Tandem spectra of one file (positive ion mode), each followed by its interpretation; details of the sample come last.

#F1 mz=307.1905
95.086	268	C7H11+
107.086	128	C8H11+
109.065	213	C7H9O+
109.101	482	C8H13+
119.086	135	C9H11+
121.101	116	C9H13+
123.080	120	C8H11O+
145.101	118	C11H13+
151.075	303	C9H11O2+
189.128	143	C13H17O+
231.138	177	C15H19O2+ loss of C3H8O2
243.175	130	C17H23O+ loss of CH2O2 + H2O
247.169	146	C16H23O2+ loss of C2H4O2
249.149	191	C15H21O3+ loss of C3H6O
261.186	113
271.169	242	C18H23O2+ loss of 2 H2O
289.180	644	C18H25O3+ loss of H2O
307.190	999	C18H27O4+ (precursor)
Assignment: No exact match. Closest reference: artemisinin, CC1CCC2C(C)C(=O)OC3OC4(C)CCC1C32OO4 ([M+H-H2O]+ 265.1434), shifted by +42.0470 (+C3H6). Ion formula C18H27O4+. The formula is firmer than the structure. Eluted at 7.9 min.

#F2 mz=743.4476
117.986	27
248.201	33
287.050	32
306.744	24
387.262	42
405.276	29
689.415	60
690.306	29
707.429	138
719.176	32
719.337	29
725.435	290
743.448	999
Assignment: Unassigned. Eluted at 8.4 min.

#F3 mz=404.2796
81.070	14	C6H9+
107.086	18	C8H11+
112.112	17	C7H14N+
121.065	19	C8H9O+
124.112	29	C8H14N+
133.101	18	C10H13+
135.080	28	C9H11O+
136.112	329	C9H14N+
149.096	26	C10H13O+
151.075	16	C9H11O2+
154.123	92	C9H16NO+
176.143	36	C12H18N+
192.175	29	C13H22N+
195.102	14	C11H15O3+
304.227	92	C19H30NO2+
386.270	242	C24H36NO3+ loss of H2O
387.178	16
404.280	999	C24H38NO4+ (precursor)
Assignment: C24H38NO4+; most likely C24H37NO4 as [M+H]+. No structure assigned. Confidence 0.70. Eluted at 8.0 min.

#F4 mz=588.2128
136.112	720	C9H14N+
196.133	999	C11H18NO2+
588.212	229	C22H38NO17+ (precursor)
Assignment: Level 4: C22H38NO17+. Eluted at 7.9 min.

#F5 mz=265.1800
81.070	181	C6H9+
93.070	204	C7H9+
95.086	206	C7H11+
105.070	211	C8H9+
107.086	175	C8H11+
109.101	238	C8H13+
119.086	180	C9H11+
121.102	311	C9H13+
123.117	195	C9H15+
133.101	198	C10H13+
145.101	281	C11H13+
159.117	336	C12H15+
187.112	162	C13H15O+ loss of C3H10O2
201.164	214	C15H21+ loss of CH2O2 + H2O
219.175	621	C15H23O+ loss of CH2O2
229.159	365	C16H21O+ loss of 2 H2O
247.170	849	C16H23O2+ loss of H2O
265.180	999	C16H25O3+ (precursor)
Assignment: Level 3: related to the [M+H]+ ion of Damsin, C=C1C(=O)OC2C1CCC(C)C1CCC(=O)C12C, with +CH4 (+16.0313 Da). That gives C16H24O3 ([M+H]+). The link is tentative. Eluted at 9.5 min.

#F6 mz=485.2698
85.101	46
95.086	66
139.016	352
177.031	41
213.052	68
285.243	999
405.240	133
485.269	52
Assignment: Unknown. Eluted at 9.7 min.

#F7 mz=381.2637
79.054	225	C6H7+
81.070	795	C6H9+
91.054	443	C7H7+
93.070	195	C7H9+
95.086	337	C7H11+
97.065	123	C6H9O+
105.070	689	C8H9+
107.086	126	C8H11+
115.075	95	C6H11O2+
119.086	421	C9H11+
121.101	267	C9H13+
143.070	135	C7H11O3+
145.101	49	C11H13+
147.117	999	C11H15+
165.128	65	C11H17O+
Assignment: C22H37O5+; most likely C22H36O5 as [M+H]+. No structure assigned. Confidence 0.78. Eluted at 9.7 min.

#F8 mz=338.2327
79.054	82	C6H7+
81.070	80	C6H9+
85.029	999	C4H5O2+
93.070	233	C7H9+
95.086	68	C7H11+
107.086	92	C8H11+
119.086	60	C9H11+
133.101	56	C10H13+
135.117	337	C10H15+
144.102	795	C7H14NO2+
159.117	67	C12H15+
177.128	58	C12H17O+
257.154	56	C17H21O2+ loss of C2H11NO2
261.149	49	C16H21O3+ loss of C3H11NO
275.164	82	C17H23O3+ loss of C2H9NO
303.160	130
321.170	168
338.233	884	C19H32NO4+ (precursor)
Assignment: CAR 12:3, C19H31NO4, [M+H]+; acylcarnitine by its class-specific fragments. Eluted at 7.8 min.

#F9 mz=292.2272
85.065	533	C5H9O+
95.086	267	C7H11+
107.086	68	C8H11+
143.086	565	C11H11+
145.101	75	C11H13+
157.101	276	C12H13+
159.117	95	C12H15+
171.117	127
173.133	106	C13H17+
183.117	366
197.132	138	C15H17+ loss of C3H13NO2
199.148	999	C15H19+ loss of C3H11NO2
201.128	844
217.159	85	C15H21O+ loss of C3H9NO
239.180	226	C18H23+ loss of 2 H2O + NH3
257.190	674	C18H25O+ loss of H2O + NH3
275.201	124	C18H27O2+ loss of NH3
292.227	117	C18H30NO2+ (precursor)
Assignment: C18H30NO2+; most likely C18H26O2 as [M+NH4]+. No structure assigned. Confidence 0.98. Eluted at 9.3 min.

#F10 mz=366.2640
81.070	89	C6H9+
85.029	999	C4H5O2+
93.070	62	C7H9+
95.086	100	C7H11+
107.086	59	C8H11+
109.101	64	C8H13+
121.101	94	C9H13+
135.080	44	C9H11O+
144.102	43	C7H14NO2+
145.101	44	C11H13+
157.050	49	C7H9O4+
163.148	52	C12H19+
187.148	53	C14H19+
331.190	78
349.202	50
366.266	625	C21H36NO4+ (precursor)
Assignment: CAR 14:3, C21H35NO4, [M+H]+; acylcarnitine by its class-specific fragments. Eluted at 8.8 min.

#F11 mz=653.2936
329.174	26	C20H25O4+
421.199	117	C24H30NaO5+
491.243	52	C30H35O6+
509.252	31
531.272	653	C31H40NaO6+
549.283	524	C31H42NaO7+
635.284	105	C34H44NaO10+ loss of H2O
653.293	999	C34H46NaO11+ (precursor)
Assignment: C34H46NaO11+; most likely C34H46O11 as [M+Na]+. No structure assigned. Confidence 0.94. Eluted at 9.6 min.

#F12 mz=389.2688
81.070	330	C6H9+
87.044	298
93.070	475	C7H9+
95.086	286	C7H11+
105.070	268	C8H9+
107.086	769	C8H11+
109.101	235	C8H13+
119.086	352	C9H11+
121.101	733	C9H13+
131.086	217	C10H11+
133.101	208	C10H13+
135.117	266	C10H15+
145.101	209	C11H13+
159.117	208	C12H15+
161.133	221	C12H17+
163.148	999	C12H19+
177.164	362	C13H21+
389.274	303
Assignment: Level 3: related to the [M+H]+ ion of Bufalin, CC12CCC(O)CC1CCC1C2CCC2(C)C(c3ccc(=O)oc3)CCC12O, with +H2 (+2.0157 Da). Likely C24H36O4, observed as [M+H]+. The formula is firmer than the structure. Eluted at 9.7 min.

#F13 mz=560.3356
81.070	28	C6H9+
93.070	19	C7H9+
95.086	30	C7H11+
96.081	22	C6H10N+
102.055	31	C4H8NO2+
110.097	27	C7H12N+
121.101	26	C9H13+
133.102	27	C10H13+
138.092	36	C8H12NO+
156.102	92	C8H14NO2+
414.300	20	C26H40NO3+
450.278	51	C25H41NO4P+
468.289	61	C25H43NO5P+ loss of C3H8O3
486.299	110	C25H45NO6P+ loss of C3H6O2
506.302	34	C28H45NO5P+ loss of 3 H2O
524.310	54
542.323	120	C28H49NO7P+ loss of H2O
560.336	999	C28H51NO8P+ (precursor)
Assignment: Best formula C28H50NO8P as [M+H]+; not identified further. Eluted at 7.9 min.

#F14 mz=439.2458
81.070	118	C6H9+
83.086	53	C6H11+
85.101	89	C6H13+
95.086	158	C7H11+
97.101	41	C7H13+
98.984	131	H4O4P+
109.101	119	C8H13+
123.117	71	C9H15+
155.011	446	C3H8O5P+
211.206	61	C14H27O+
285.243	999	C17H33O3+
421.234	103	C20H38O7P+ loss of H2O
Assignment: Ion formula C20H40O8P+; adduct and structure open. Class: Glycerophospholipids. Confidence 0.97. Eluted at 9.7 min.

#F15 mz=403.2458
183.063	100	C7H12NaO4+
239.125	20	C11H20NaO4+
243.172	16	C15H24NaO+
341.246	17	C21H34NaO2+ loss of CH2O3
357.240	65	C21H34NaO3+ loss of CH2O2
367.225	7
385.236	101	C22H34NaO4+ loss of H2O
403.246	999	C22H36NaO5+ (precursor)
Assignment: C22H36NaO5+; most likely C22H36O5 as [M+Na]+. No structure assigned. Class: Fatty Acyls. Confidence 0.92. Eluted at 9.7 min.

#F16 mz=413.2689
79.054	424	C6H7+
81.070	553	C6H9+
91.054	614	C7H7+
93.070	763	C7H9+
95.086	540	C7H11+
105.070	935	C8H9+
107.085	604	C8H11+
109.101	410	C8H13+
119.086	964	C9H11+
121.101	432	C9H13+
131.086	579	C10H11+
133.101	736	C10H13+
145.101	593	C11H13+
147.117	413	C11H15+
157.101	502	C12H13+
159.117	999	C12H15+
161.133	924	C12H17+
173.133	371	C13H17+
Assignment: C26H37O4+; most likely C26H36O4 as [M+H]+. No structure assigned. Confidence 0.87. Eluted at 9.5 min.

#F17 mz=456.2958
95.086	873	C7H11+
105.070	249	C8H9+
107.086	307	C8H11+
109.101	650	C8H13+
123.081	262	C8H11O+
125.060	357	C7H9O2+
133.101	603	C10H13+
135.080	227	C9H11O+
137.096	549	C9H13O+
149.096	386	C10H13O+
151.075	415	C9H11O2+
161.133	369	C12H17+
169.086	999	C9H13O3+
177.091	392	C11H13O2+
195.102	547	C11H15O3+
213.112	781	C11H17O4+
385.238	569	C24H33O4+ loss of H9NO3
403.248	978	C24H35O5+ loss of 2 H2O + NH3
Assignment: Ion formula C24H42NO7+; adduct and structure open. Confidence 1.00. Eluted at 8.8 min.

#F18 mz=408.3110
81.070	216	C6H9+
88.039	234	C3H6NO2+
93.070	170	C7H9+
95.086	329	C7H11+
105.070	166	C8H9+
107.086	392	C8H11+
109.101	402	C8H13+
119.086	246	C9H11+
121.101	190	C9H13+
127.112	400	C8H15O+
137.096	314	C9H13O+
170.118	194	C9H16NO2+
178.159	476	C12H20N+
330.279	327	C22H36NO+ loss of C2H6O3
348.290	218	C22H38NO2+ loss of C2H4O2
366.300	204	C22H40NO3+ loss of C2H2O
390.300	352	C24H40NO3+ loss of H2O
408.311	999	C24H42NO4+ (precursor)
Assignment: Ion formula C24H42NO4+; adduct and structure open. Confidence 1.00. Eluted at 8.4 min.

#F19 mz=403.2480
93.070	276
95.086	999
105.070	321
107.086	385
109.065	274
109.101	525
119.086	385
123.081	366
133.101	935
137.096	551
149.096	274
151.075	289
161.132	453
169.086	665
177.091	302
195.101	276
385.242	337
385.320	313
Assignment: Not annotated. Eluted at 8.8 min.

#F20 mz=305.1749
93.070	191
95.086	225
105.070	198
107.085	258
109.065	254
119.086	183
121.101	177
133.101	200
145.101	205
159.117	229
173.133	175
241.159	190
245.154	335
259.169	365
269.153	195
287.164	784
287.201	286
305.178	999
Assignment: Unassigned. Eluted at 9.1 min.

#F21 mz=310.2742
81.070	999	C6H9+
86.060	448	C4H8NO+
93.070	242	C7H9+
95.086	578	C7H11+
105.070	176	C8H9+
107.086	234	C8H11+
109.101	223	C8H13+
119.086	181	C9H11+
121.101	163	C9H13+
123.117	169	C9H15+
131.086	172	C10H11+
133.101	181	C10H13+
135.117	165	C10H15+
145.101	228	C11H13+
247.206	180	C17H27O+ loss of C2H9NO
275.201	220
292.263	531	C19H34NO+ loss of H2O
293.212	351
Assignment: Ion formula C19H36NO2+; adduct and structure open. Confidence 1.00. Eluted at 9.8 min.

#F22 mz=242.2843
81.070	10
95.086	12
100.112	12	C6H14N+
101.015	19
121.101	12
122.104	19
130.159	9	C8H20N+
136.120	21
142.159	113	C9H20N+
164.115	14
182.126	13
184.206	25	C12H26N+ loss of C4H10
186.221	56	C12H28N+ loss of C4H8
206.126	12
206.155	13
224.138	11
224.165	24
242.284	999	C16H36N+ (precursor)
Assignment: Ion formula C16H36N+; adduct and structure open. Class: Organonitrogen compounds. Confidence 1.00. Eluted at 8.1 min.

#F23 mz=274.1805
88.076	78	C4H10NO+
95.086	62	C7H11+
102.091	53	C5H12NO+
106.087	69	C4H12NO2+
110.060	111	C6H8NO+
121.065	827	C8H9O+
135.044	84	C8H7O2+
135.080	48	C9H11O+
158.073	105	C11H10O+•
159.080	77	C11H11O+
160.089	84	C11H12O+•
166.123	170	C10H16NO+
173.096	447	C12H13O+
175.112	91	C12H15O+ loss of C5H9NO
201.091	160	C13H13O2+ loss of C4H11N
256.178	64
256.264	135
274.181	999	C17H24NO2+ (precursor)
Assignment: C17H24NO2+; most likely C17H23NO2 as [M+H]+. No structure assigned. Class: Phenol ethers. Confidence 0.93. Eluted at 9.6 min.
Chance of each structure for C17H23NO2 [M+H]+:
- 6-(4-methoxyphenyl)-N-(2-methylpropyl)hexa-2,4-dienamide, COc1ccc(CC=CC=CC(=O)NCC(C)C)cc1 0.43
- something else 0.57

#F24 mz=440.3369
81.070	49	C6H9+
85.065	44	C5H9O+
93.070	65	C7H9+
95.049	59	C6H7O+
95.086	94	C7H11+
102.055	60	C4H8NO2+
107.086	79	C8H11+
109.101	136	C8H13+
121.101	55	C9H13+
133.101	50	C10H13+
135.117	49	C10H15+
137.096	111	C9H13O+
184.133	47	C10H18NO2+
348.291	62	C22H38NO2+ loss of C3H8O3
366.300	43	C22H40NO3+ loss of C3H6O2
372.290	60	C24H38NO2+ loss of CH8O3
422.327	74	C25H44NO4+ loss of H2O
440.338	999	C25H46NO5+ (precursor)
Assignment: Ion formula C25H46NO5+; adduct and structure open. Confidence 0.98. Eluted at 8.5 min.

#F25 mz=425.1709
81.070	67	C6H9+
95.086	92	C7H11+
105.070	76	C8H9+
107.086	93	C8H11+
119.086	72	C9H11+
145.101	89	C11H13+
149.096	65	C10H13O+
243.114	151	C14H15N2O2+
305.128	177	C19H17N2O2+
311.139	163	C18H19N2O3+
323.139	756	C19H19N2O3+
337.157	170
361.155	115	C22H21N2O3+ loss of CH2O2 + H2O
365.150	999	C21H21N2O4+ loss of C2H4O2
379.165	95	C22H23N2O4+ loss of CH2O2
383.160	342	C21H23N2O5+ loss of C2H2O
407.159	233
425.174	325	C23H25N2O6+ (precursor)
Assignment: C23H25N2O6+; most likely C23H24N2O6 as [M+H]+. No structure assigned. Confidence 0.85. Eluted at 7.9 min.

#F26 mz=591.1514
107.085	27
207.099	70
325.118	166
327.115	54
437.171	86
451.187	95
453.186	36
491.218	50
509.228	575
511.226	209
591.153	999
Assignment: Not annotated. Eluted at 9.9 min.

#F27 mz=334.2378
91.054	106	C7H7+
93.070	144	C7H9+
95.086	120	C7H11+
105.070	141	C8H9+
107.086	95	C8H11+
110.096	123	C7H12N+
119.086	157	C9H11+
121.101	97	C9H13+
133.101	118	C10H13+
145.101	194	C11H13+
147.117	187	C11H15+
157.101	111	C12H13+
159.117	168	C12H15+
246.150	130	C15H20NO2+ loss of C5H12O
298.217	999	C20H28NO+ loss of 2 H2O
316.228	295	C20H30NO2+ loss of H2O
317.173	114
334.239	260	C20H32NO3+ (precursor)
Assignment: C20H32NO3+; most likely C20H31NO3 as [M+H]+. No structure assigned. Confidence 0.86. Eluted at 8.1 min.

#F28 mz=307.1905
95.086	221	C7H11+
107.086	200	C8H11+
109.065	222	C7H9O+
109.101	240
121.101	222	C9H13+
123.081	190	C8H11O+
145.101	230	C11H13+
155.107	276	C9H15O2+
159.117	202
173.133	192
205.123	213	C13H17O2+
229.159	229	C16H21O+ loss of C2H6O3
231.137	205	C15H19O2+ loss of C3H8O2
243.175	226	C17H23O+ loss of CH2O2 + H2O
261.185	315	C17H25O2+ loss of CH2O2
271.170	390	C18H23O2+ loss of 2 H2O
289.180	792	C18H25O3+ loss of H2O
307.191	999	C18H27O4+ (precursor)
Assignment: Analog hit: Dihydroartemisinin | CC1CCC2C(C)C(O)OC3OC4(C)CCC1C32OO4 | [M+H-2H2O]+ | delta +58.0419 | +C3H6O. That gives C18H27O4+. Treat the relationship as a lead only. Eluted at 8.3 min.

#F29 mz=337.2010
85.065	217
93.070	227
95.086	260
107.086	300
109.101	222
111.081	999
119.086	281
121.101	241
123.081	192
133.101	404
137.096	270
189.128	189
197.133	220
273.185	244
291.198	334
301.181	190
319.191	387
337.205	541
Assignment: No confident match or formula. Eluted at 9.2 min.

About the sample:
Source given for the study: environmental samples
Acquired on: Q Exactive
Method: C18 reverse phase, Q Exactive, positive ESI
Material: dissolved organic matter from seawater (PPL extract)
Extract: solid phase extraction (PPL), methanol
Title: Lab ETNP 2017 and 2018
Tags: DOM, marine metabolomes
Repository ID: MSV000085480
